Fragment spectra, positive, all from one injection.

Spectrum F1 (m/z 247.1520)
229.142	100 C12H21O4+ (H2O lost)
147.116	32 C11H15+
165.126	15 C11H17O+ (CH6O4 lost)
119.084	11 C9H11+
157.100	10 C12H13+ (H10O5 lost)
175.111	8 C12H15O+ (H8O4 lost)
166.127	5
123.080	5 C8H11O+
151.111	5 C10H15O+ (C2H8O4 lost)
193.122	5 C12H17O2+ (3 H2O lost)
228.136	4
123.113	4
131.085	4 C10H11+
171.088	4
ID: C12H23O5+; most likely C12H22O5 as [M+H]+. No structure assigned. Elutes at 3.3 min.
Structure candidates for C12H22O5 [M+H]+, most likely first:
3-hydroxydodecanedioic acid, O=C(O)CCCCCCCCC(O)CC(=O)O (30%)
6-hydroxydodecanedioic acid, O=C(O)CCCCCC(O)CCCCC(=O)O (5%)
5-hydroxydodecanedioic acid, O=C(O)CCCCCCC(O)CCCC(=O)O (5%)
4-hydroxydodecanedioic acid, O=C(O)CCCCCCCC(O)CCC(=O)O (in silico) (5%)
something else (55%)

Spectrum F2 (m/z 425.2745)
425.274	100 C21H37N4O5+ (precursor)
310.211	61 C16H28N3O3+
211.142	35 C11H19N2O2+
183.148	22 C10H19N2O+
169.133	14 C9H17N2O+
116.070	10 C5H10NO2+
213.121	10 C10H17N2O3+
311.213	10
197.126	8 C10H17N2O2+
86.098	7
312.189	6 C15H26N3O4+
215.137	5 C10H19N2O3+
423.222	5
212.144	5
231.167	4 C11H23N2O3+
282.218	3
120.080	3 C8H10N+
183.110	3 C9H15N2O2+
171.142	3
253.115	3
423.186	3
ID: C21H37N4O5+; most likely C21H36N4O5 as [M+H]+. No structure assigned. Elutes at 2.8 min.
Structure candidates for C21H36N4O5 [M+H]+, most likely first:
CC(C)CC(N)C(=O)N1CCCC1C(=O)NC(C(=O)N1CCCC1C(=O)O)C(C)C (in silico) (7%)
CCC(C)C(N)C(=O)N1CCCC1C(=O)NC(C(=O)N1CCCC1C(=O)O)C(C)C (in silico) (5%)
something else (88%)

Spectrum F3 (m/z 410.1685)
410.167	100 C20H25N3NaO5+ (precursor)
313.116	18
267.108	11 C14H16N2NaO2+
408.227	9
255.114	6
408.257	6
326.157	5
408.156	5
371.053	5
314.117	5
162.094	4
120.077	4
136.076	4 C8H10NO+
211.131	4
110.071	4 C5H8N3+
200.129	4
329.213	4
116.071	4 C5H10NO2+
186.134	4
311.208	4
148.083	3 C6H11N3Na+
167.068	3 C7H12NaO3+
167.090	3 C6H15O5+
357.182	3 C20H25N2O4+ (NNaO lost)
366.179	3 C19H25N3NaO3+ (CO2 lost)
367.078	3
166.083	3
333.215	3
ID: C20H25N3NaO5+; most likely C20H25N3O5 as [M+Na]+. No structure assigned. Likely class: Carboxylic acids and derivatives. This ion alone may not settle the call. Elutes at 3.1 min.

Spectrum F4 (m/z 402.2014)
140.071	100 C7H10NO2+
287.137	84 C16H19N2O3+
112.075	46 C6H10NO+
259.142	28 C15H19N2O2+
116.070	25 C5H10NO2+
402.203	21 C21H28N3O5+ (precursor)
400.248	11
141.076	11
288.146	10 C19H18N3+
86.096	9 C5H12N+
215.118	8 C13H15N2O+
400.150	7
400.212	7
368.152	5
136.083	5
266.144	4
117.079	4
301.100	4
399.674	4
289.143	4
ID: C21H28N3O5+; most likely C21H27N3O5 as [M+H]+. No structure assigned. Likely class: Polypeptides. Elutes at 3.3 min.
Structure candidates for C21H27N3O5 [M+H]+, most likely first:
CC(=O)N1CCCC1C(=O)NC(Cc1ccccc1)C(=O)N1CCCC1C(=O)O (in silico) (23%)
something else (77%)

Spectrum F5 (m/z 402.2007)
140.070	100 C7H10NO2+
287.137	53 C16H19N2O3+
112.075	44 C6H10NO+
402.203	18 C21H28N3O5+ (precursor)
116.071	17 C5H10NO2+
400.155	16
86.097	16 C5H12N+
259.141	15 C15H19N2O2+
241.154	11 C12H21N2O3+
288.139	11
269.149	10 C13H21N2O4+
141.069	9 C11H9+
400.240	7
140.026	6
387.254	5
270.157	5
382.139	5
111.084	5
146.030	5
255.098	5 C11H15N2O5+
289.147	4
377.082	4
ID: C21H28N3O5+; most likely C21H27N3O5 as [M+H]+. No structure assigned. Likely class: Polypeptides. Elutes at 3.3 min.
Structure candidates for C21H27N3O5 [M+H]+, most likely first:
CC(=O)N1CCCC1C(=O)NC(Cc1ccccc1)C(=O)N1CCCC1C(=O)O (in silico) (23%)
something else (77%)

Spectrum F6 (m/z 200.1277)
116.071	100 C5H10NO2+ (C5H8O lost)
200.127	65 C10H18NO3+ (precursor)
154.125	13
155.121	9
108.086	9
135.080	9 C9H11O+ (CH7NO2 lost)
140.117	9
165.045	8
149.031	7
190.065	7
102.030	7
116.979	6
141.051	6
135.041	6
181.087	6
125.020	5
123.120	5
134.061	4 C8H8NO+ (C2H10O2 lost)
180.142	4
158.004	4
158.958	4
ID: C10H18NO3+; most likely C10H17NO3 as [M+H]+. No structure assigned. Elutes at 2.8 min.

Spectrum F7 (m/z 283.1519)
219.136	100 C14H19O2+ (CH2O2 + H2O lost)
189.126	21 C13H17O+ (C2H6O4 lost)
177.090	14 C11H13O2+
193.085	12 C11H13O3+ (C4H10O2 lost)
178.098	9
220.140	8
163.076	8 C10H11O2+
165.088	7
235.132	6 C14H19O3+ (CH4O2 lost)
217.120	5 C14H17O2+ (CH6O3 lost)
190.130	5
ID: C15H23O5+; most likely C15H22O5 as [M+H]+. No structure assigned. Elutes at 3.2 min.

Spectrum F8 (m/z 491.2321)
491.231	100 C24H35N4O5S+ (precursor)
376.168	44 C19H26N3O3S+
229.099	38
120.080	29 C8H10N+
263.139	23
201.105	17 C9H17N2OS+
86.098	16
217.135	14
104.053	11 C4H10NS+
116.070	10 C5H10NO2+
245.123	10 C9H17N4O4+
360.191	8
489.262	8
145.059	8 C5H9N2O3+
136.076	8 C8H10NO+
377.172	8
279.167	7
129.103	7 C6H13N2O+
230.101	6
488.296	5
290.122	5 C16H20NO2S+
149.137	4
473.533	4
488.266	4
489.312	4
180.097	4 C5H14N3O4+
206.086	4
185.119	4
ID: C24H35N4O5S+; most likely C24H34N4O5S as [M+H]+. No structure assigned. Elutes at 3.2 min.
Structure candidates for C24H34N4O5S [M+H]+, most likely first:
CSCCC(N)C(=O)N1CCCC1C(=O)NC(Cc1ccccc1)C(=O)N1CCCC1C(=O)O (in silico) (22%)
something else (78%)

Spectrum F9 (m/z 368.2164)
140.069	100 C7H10NO2+
173.128	99 C8H17N2O2+
201.121	94 C9H17N2O3+
253.152	71 C13H21N2O3+
166.085	36 C9H12NO2+
86.097	31 C5H12N+
366.202	30
120.080	28 C8H10N+
116.069	28 C5H10NO2+
207.110	27 C11H15N2O2+
225.158	27 C12H21N2O2+
112.076	19 C6H10NO+
279.169	16 C15H23N2O3+ (C3H7NO2 lost)
174.131	16
141.073	15
254.156	13
368.215	12 C18H30N3O5+ (precursor)
235.109	10
219.146	8
312.137	7
261.116	7
366.157	7
278.141	6
353.201	6
190.118	6 C7H16N3O3+
202.118	5 C8H16N3O3+
161.097	5
217.152	5
ID: C18H30N3O5+; most likely C18H29N3O5 as [M+H]+. No structure assigned. Elutes at 2.9 min.
Structure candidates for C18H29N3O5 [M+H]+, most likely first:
CCC(C)C(NC(=O)C1CCCN1C(C)=O)C(=O)N1CCCC1C(=O)O (in silico) (13%)
CC(=O)N1CCCC1C(=O)NC(CC(C)C)C(=O)N1CCCC1C(=O)O (in silico) (6%)
something else (81%)

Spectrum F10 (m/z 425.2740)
425.274	100 C21H37N4O5+ (precursor)
310.211	55 C16H28N3O3+
211.142	39 C11H19N2O2+
183.148	14 C10H19N2O+
197.129	11 C10H17N2O2+
116.071	10 C5H10NO2+
86.097	9 C5H12N+
311.214	8
213.121	7 C10H17N2O3+
169.133	6 C9H17N2O+
212.146	5
423.220	5
215.136	4
120.081	4 C8H10N+
312.189	4 C15H26N3O4+
229.153	3 C11H21N2O3+
263.138	3 C14H19N2O3+
423.255	3
117.074	3
282.218	3
241.151	2 C7H21N4O5+
147.115	2 C11H15+
129.099	2
166.086	2 C9H12NO2+
173.127	2 C8H17N2O2+
ID: C21H37N4O5+; most likely C21H36N4O5 as [M+H]+. No structure assigned. Elutes at 2.8 min.
Structure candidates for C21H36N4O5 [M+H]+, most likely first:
CC(C)CC(N)C(=O)N1CCCC1C(=O)NC(C(=O)N1CCCC1C(=O)O)C(C)C (in silico) (7%)
CCC(C)C(N)C(=O)N1CCCC1C(=O)NC(C(=O)N1CCCC1C(=O)O)C(C)C (in silico) (5%)
something else (88%)

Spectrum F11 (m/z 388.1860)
116.071	100 C5H10NO2+
304.172	45
245.128	43 C14H17N2O2+
273.122	39 C15H17N2O3+
126.055	33 C6H8NO2+
180.102	29 C10H14NO2+
388.182	23 C20H26N3O5+ (precursor)
303.167	20 C17H23N2O3+ (C3H3NO2 lost)
181.104	15
98.059	12 C5H8NO+
274.126	7
386.232	6
305.177	6
127.058	5
386.192	5
86.098	5
246.134	5
120.081	5 C8H10N+
370.178	4 C20H24N3O4+ (H2O lost)
ID: C20H26N3O5+; most likely C20H25N3O5 as [M+H]+. No structure assigned. Likely class: Carboxylic acids and derivatives. Elutes at 3.1 min.
Structure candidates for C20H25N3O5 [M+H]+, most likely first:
O=CN1CCCC1C(=O)NC(Cc1ccccc1)C(=O)N1CCCC1C(=O)O (in silico) (20%)
something else (80%)

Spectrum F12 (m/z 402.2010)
140.070	100 C7H10NO2+
287.136	89 C16H19N2O3+
112.076	38 C6H10NO+
402.198	37 C21H28N3O5+ (precursor)
116.071	36 C5H10NO2+
259.143	33 C15H19N2O2+
288.141	16
400.152	11
400.238	8
260.143	8
141.073	7
120.084	7
234.105	7
289.163	6
86.097	6 C5H12N+
129.103	6
183.152	5
180.101	5 C10H14NO2+
189.089	5
199.179	5 C11H23N2O+
268.199	4
358.165	4 C20H24NO5+ (CH4N2 lost)
241.092	4
264.115	4
368.210	4
ID: C21H28N3O5+; most likely C21H27N3O5 as [M+H]+. No structure assigned. Likely class: Polypeptides. Elutes at 3.2 min.
Structure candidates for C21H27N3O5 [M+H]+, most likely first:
CC(=O)N1CCCC1C(=O)NC(Cc1ccccc1)C(=O)N1CCCC1C(=O)O (in silico) (23%)
something else (77%)

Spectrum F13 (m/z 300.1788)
219.136	100 C14H19O2+ (CH7NO3 lost)
180.101	34 C10H14NO2+
189.125	24 C13H17O+
283.153	20 C15H23O5+ (NH3 lost)
265.144	18 C15H21O4+ (H2O + NH3 lost)
177.089	17
235.130	11 C14H19O3+ (CH7NO2 lost)
178.095	9
265.212	8
193.086	8
281.118	8
219.093	7
165.090	6 C10H13O2+
266.136	6 C14H20NO4+ (CH6O lost)
247.132	6 C15H19O3+ (2 H2O + NH3 lost)
164.081	6
124.075	5
217.120	5 C14H17O2+ (CH9NO3 lost)
220.133	5 C13H18NO2+ (C2H8O3 lost)
300.175	4
ID: Ion formula C15H26NO5+; adduct and structure open. Elutes at 3.2 min.

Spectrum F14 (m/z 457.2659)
215.138	100 C10H19N2O3+
243.134	55 C11H19N2O4+
342.199	52 C16H28N3O5+
457.264	37 C21H37N4O7+ (precursor)
116.070	34 C5H10NO2+
216.141	21
343.204	21
86.097	14 C5H12N+
197.126	14 C10H17N2O2+
229.150	12
263.134	12 C9H19N4O5+
324.191	12 C16H26N3O4+
201.122	10 C9H17N2O3+
455.257	8
181.128	8 C5H17N4O3+
225.123	8 C11H17N2O3+
439.263	8
120.082	8
173.125	7
186.122	7 C8H16N3O2+
454.743	7
163.118	7 C5H15N4O2+
342.158	6
322.207	6
127.044	6
455.213	6
182.135	6
205.103	6
ID: C21H37N4O7+; most likely C21H36N4O7 as [M+H]+. No structure assigned. Likely class: Carboxylic acids and derivatives. Elutes at 3.0 min.
Structure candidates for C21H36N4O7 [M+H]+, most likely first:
CC(C)CC(NC(=O)C(N)CCC(=O)O)C(=O)NC(C(=O)N1CCCC1C(=O)O)C(C)C (in silico) (7%)
CCC(C)C(NC(=O)C(N)CCC(=O)O)C(=O)NC(C(=O)N1CCCC1C(=O)O)C(C)C (in silico) (6%)
something else (87%)

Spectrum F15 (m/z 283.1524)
219.137	100 C14H19O2+ (CH2O2 + H2O lost)
177.090	18 C11H13O2+
189.126	16 C13H17O+ (C2H6O4 lost)
220.138	15
178.097	10
165.090	7 C10H13O2+
235.132	7 C14H19O3+ (CH4O2 lost)
193.084	6 C11H13O3+ (C4H10O2 lost)
164.083	6
217.122	6 C14H17O2+ (CH6O3 lost)
161.094	5 C11H13O+
163.076	4 C10H11O2+
ID: C15H23O5+; most likely C15H22O5 as [M+H]+. No structure assigned. Elutes at 3.2 min.

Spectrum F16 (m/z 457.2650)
215.138	100 C10H19N2O3+
342.201	88 C16H28N3O5+
243.133	85 C11H19N2O4+
116.071	49 C5H10NO2+
457.264	49 C21H37N4O7+ (precursor)
86.097	23 C5H12N+
343.207	15
197.125	14 C5H17N4O4+
201.123	12 C9H17N2O3+
229.153	12 C11H21N2O3+
216.143	12
136.074	11
225.121	11 C11H17N2O3+
120.081	11 C8H10N+
244.138	10
130.065	8 C9H8N+
166.087	8
263.140	8
324.188	7
84.084	7
455.330	7
155.117	7 C8H15N2O+
169.100	7 C13H13+
310.189	7 C19H24N3O+
434.123	7
454.712	7
455.742	6
227.106	6 C15H15O2+
ID: C21H37N4O7+; most likely C21H36N4O7 as [M+H]+. No structure assigned. Likely class: Carboxylic acids and derivatives. Elutes at 3.1 min.
Structure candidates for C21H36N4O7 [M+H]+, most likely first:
CC(C)CC(NC(=O)C(N)CCC(=O)O)C(=O)NC(C(=O)N1CCCC1C(=O)O)C(C)C (in silico) (7%)
CCC(C)C(NC(=O)C(N)CCC(=O)O)C(=O)NC(C(=O)N1CCCC1C(=O)O)C(C)C (in silico) (6%)
something else (87%)

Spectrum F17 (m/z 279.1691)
86.097	100 C5H12N+
279.167	35 C15H23N2O3+ (precursor)
232.095	11
166.085	10 C9H12NO2+
184.125	4
ID: C15H23N2O3+; most likely C15H22N2O3 as [M+H]+. No structure assigned. Likely class: Carboxylic acids and derivatives. Elutes at 3.0 min.
Structure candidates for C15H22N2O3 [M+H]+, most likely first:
H-Ile-Phe, CCC(C)C(N)C(=O)NC(Cc1ccccc1)C(=O)O (15%)
H-Leu-Phe-OH, CC(C)CC(N)C(=O)NC(Cc1ccccc1)C(=O)O (10%)
tolycaine, CCN(CC)CC(=O)Nc1c(C)cccc1C(=O)OC (3%)
something else (72%)

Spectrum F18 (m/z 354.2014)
116.070	100 C5H10NO2+
211.142	64 C11H19N2O2+
239.137	51 C12H19N2O3+
126.054	30 C6H8NO2+
354.199	23 C17H28N3O5+ (precursor)
98.060	13 C5H8NO+
212.147	11
352.211	10
117.074	7
86.096	7 C5H12N+
240.140	7
210.110	6 C11H16NO3+
136.075	5 C8H10NO+
139.048	5
173.128	4 C8H17N2O2+
ID: C17H28N3O5+; most likely C17H27N3O5 as [M+H]+. No structure assigned. Likely class: Carboxylic acids and derivatives. Elutes at 2.8 min.
Structure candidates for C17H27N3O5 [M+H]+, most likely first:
CCC(C)C(NC(=O)C1CCCN1C=O)C(=O)N1CCCC1C(=O)O (in silico) (12%)
CC(C)CC(NC(=O)C1CCCN1C=O)C(=O)N1CCCC1C(=O)O (in silico) (6%)
something else (82%)

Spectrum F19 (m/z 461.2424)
229.153	100 C11H21N2O3+
461.240	48 C20H37N4O6S+ (precursor)
459.263	13
230.157	10
157.096	10 C7H13N2O2+
205.098	9
86.098	7
120.081	5 C8H10N+
263.139	5
ID: C20H37N4O6S+; most likely C20H36N4O6S as [M+H]+. No structure assigned. Likely class: Carboxylic acids and derivatives. Elutes at 3.0 min.
Structure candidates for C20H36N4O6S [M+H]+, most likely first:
CCC(C)C(NC(=O)C1CCCN1C(=O)C(CCSC)NC(=O)C(N)C(C)O)C(=O)O (in silico) (13%)
CSCCC(NC(=O)C(N)C(C)O)C(=O)N1CCCC1C(=O)NC(CC(C)C)C(=O)O (in silico) (6%)
something else (81%)

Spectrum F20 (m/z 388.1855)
116.070	100 C5H10NO2+
245.126	67 C14H17N2O2+
126.054	49 C6H8NO2+
273.122	38 C15H17N2O3+
388.186	35 C20H26N3O5+ (precursor)
304.171	24
181.102	22
303.168	18 C17H23N2O3+ (C3H3NO2 lost)
246.129	17
180.100	16 C10H14NO2+
98.061	15 C5H8NO+
274.124	14
258.122	10 C14H16N3O2+
386.207	9
386.238	8
370.180	8
117.074	7
120.082	7
132.102	6 C6H14NO2+
305.175	6
213.115	6
86.097	6 C5H12N+
132.082	5 C9H10N+
227.133	5
166.088	5
247.141	5
268.147	5
380.185	4
ID: C20H26N3O5+; most likely C20H25N3O5 as [M+H]+. No structure assigned. Likely class: Carboxylic acids and derivatives. Elutes at 3.1 min.
Structure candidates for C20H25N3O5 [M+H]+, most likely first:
O=CN1CCCC1C(=O)NC(Cc1ccccc1)C(=O)N1CCCC1C(=O)O (in silico) (20%)
something else (80%)

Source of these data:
Source: Mus musculus
MS platform: maXis
Sample metadata: material: feces; method: reverse phase C18, ESI positive, maXis Impact HD; antibiotics: none; health: FVB, NASH driven HCC; time: 5 months; treatment: high-fat diet; strain: C57Bl/6; extract: ethanol-water (9:1)
Title: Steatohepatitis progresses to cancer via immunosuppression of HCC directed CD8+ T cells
